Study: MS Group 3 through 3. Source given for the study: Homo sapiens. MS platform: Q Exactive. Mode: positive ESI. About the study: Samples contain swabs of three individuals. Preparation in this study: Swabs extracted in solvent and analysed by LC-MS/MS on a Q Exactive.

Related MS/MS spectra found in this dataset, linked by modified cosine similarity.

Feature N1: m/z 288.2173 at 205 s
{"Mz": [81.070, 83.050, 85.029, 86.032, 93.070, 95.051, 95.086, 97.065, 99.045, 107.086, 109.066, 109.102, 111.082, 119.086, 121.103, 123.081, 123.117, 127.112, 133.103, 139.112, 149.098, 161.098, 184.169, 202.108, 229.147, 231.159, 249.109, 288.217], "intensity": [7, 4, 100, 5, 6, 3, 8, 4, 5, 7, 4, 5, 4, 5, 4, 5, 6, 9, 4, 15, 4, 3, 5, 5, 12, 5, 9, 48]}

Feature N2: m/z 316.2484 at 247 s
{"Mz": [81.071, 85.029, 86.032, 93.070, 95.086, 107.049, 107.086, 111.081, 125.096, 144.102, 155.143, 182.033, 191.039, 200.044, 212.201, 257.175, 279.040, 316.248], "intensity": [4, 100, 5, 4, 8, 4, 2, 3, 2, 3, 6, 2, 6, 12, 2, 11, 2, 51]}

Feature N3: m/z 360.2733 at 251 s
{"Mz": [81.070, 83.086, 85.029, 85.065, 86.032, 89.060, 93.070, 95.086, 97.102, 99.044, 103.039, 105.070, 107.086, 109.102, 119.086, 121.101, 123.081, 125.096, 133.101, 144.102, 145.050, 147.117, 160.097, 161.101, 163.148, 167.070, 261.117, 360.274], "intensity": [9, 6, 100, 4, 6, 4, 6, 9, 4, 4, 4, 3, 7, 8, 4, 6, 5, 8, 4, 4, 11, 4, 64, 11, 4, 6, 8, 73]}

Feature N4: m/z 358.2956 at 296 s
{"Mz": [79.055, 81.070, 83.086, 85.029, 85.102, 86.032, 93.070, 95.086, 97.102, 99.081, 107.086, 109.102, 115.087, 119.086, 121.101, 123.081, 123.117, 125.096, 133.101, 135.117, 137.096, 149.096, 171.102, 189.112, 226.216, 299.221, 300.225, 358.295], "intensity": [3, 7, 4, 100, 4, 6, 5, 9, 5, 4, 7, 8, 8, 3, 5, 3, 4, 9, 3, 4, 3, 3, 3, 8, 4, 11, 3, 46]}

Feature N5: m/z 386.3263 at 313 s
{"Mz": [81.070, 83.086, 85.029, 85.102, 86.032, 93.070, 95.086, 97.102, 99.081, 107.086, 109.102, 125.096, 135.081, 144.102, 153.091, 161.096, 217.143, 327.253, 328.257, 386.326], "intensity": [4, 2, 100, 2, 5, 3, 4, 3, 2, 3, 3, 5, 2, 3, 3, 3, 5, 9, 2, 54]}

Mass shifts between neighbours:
N5 - N4: 28.031 (+C2H4)
N4 - N2: 42.047 (+C3H6)
N4 - N1: 70.078 (+C5H10)
N3 - N4: 1.978 (+O -CH2)

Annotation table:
N4: Lipid: CAR 13:0 (C20H39NO4, [M+H]+). The spectrum gives chain length, not branching or attachment site.
N5: Peaks explained: 327.253 C19H35O4+, 217.143 C11H21O4+, 95.086 C7H11+, 85.029 C4H5O2+. Lipid: CAR 15:0 (C22H43NO4, [M+H]+).
N2: [M+H]+ of CAR 10:0, C17H33NO4 (rule-based lipid annotation). The spectrum gives chain length, not branching or attachment site.
N1: Ion formula C15H30NO4+; adduct and structure open.
N3: Assigned ions: 160.097 C7H14NO3+, 145.050 C6H9O4+, 125.096 C8H13O+, 95.086 C7H11+, 85.029 C4H5O2+, 81.070 C6H9+. Lipid: CAR 12:0;O (C19H37NO5, [M+H]+).
